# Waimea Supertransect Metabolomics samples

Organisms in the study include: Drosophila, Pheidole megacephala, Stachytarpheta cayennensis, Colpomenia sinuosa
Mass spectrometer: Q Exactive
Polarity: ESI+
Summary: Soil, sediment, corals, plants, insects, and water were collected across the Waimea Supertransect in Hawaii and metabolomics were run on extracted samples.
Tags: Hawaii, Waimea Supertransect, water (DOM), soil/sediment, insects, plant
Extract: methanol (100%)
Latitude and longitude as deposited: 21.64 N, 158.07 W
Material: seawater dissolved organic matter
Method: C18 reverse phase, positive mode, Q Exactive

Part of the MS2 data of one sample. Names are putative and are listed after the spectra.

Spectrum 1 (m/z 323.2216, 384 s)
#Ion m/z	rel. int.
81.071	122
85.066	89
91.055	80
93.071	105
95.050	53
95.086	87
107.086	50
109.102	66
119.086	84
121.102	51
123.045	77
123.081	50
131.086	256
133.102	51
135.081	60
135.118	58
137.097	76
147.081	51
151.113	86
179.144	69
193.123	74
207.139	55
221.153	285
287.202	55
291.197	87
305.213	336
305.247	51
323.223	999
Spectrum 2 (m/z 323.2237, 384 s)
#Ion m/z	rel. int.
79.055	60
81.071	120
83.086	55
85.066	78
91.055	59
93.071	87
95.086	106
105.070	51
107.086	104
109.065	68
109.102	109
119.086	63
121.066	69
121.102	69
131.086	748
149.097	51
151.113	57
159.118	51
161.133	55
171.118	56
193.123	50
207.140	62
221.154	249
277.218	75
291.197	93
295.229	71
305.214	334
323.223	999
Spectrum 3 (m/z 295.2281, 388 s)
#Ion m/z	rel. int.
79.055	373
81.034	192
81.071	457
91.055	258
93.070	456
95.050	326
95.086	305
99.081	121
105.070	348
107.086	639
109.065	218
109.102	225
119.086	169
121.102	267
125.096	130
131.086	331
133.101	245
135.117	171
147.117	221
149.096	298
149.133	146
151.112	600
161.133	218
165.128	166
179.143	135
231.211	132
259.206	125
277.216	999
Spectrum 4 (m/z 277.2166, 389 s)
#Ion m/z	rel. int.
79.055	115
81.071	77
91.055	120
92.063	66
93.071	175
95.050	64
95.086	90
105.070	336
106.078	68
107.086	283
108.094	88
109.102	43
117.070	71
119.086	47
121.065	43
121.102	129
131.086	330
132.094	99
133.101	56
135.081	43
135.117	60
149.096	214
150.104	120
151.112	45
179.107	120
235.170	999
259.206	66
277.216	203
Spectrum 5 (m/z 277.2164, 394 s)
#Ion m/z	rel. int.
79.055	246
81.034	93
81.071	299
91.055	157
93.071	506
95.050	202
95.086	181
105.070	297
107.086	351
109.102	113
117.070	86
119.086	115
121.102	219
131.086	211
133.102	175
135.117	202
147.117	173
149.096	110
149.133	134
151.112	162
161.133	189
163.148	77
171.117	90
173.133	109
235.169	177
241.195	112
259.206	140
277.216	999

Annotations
1 (323.2216): Composition C19H31O4+; not identified further.
2 (323.2237): Composition C19H31O4+; not identified further.
3 (295.2281): Composition C18H31O3+; not identified further. Class: Fatty Acyls.
4 (277.2166): Composition C18H29O2+; not identified further.
5 (277.2164): Composition C18H29O2+; not identified further.
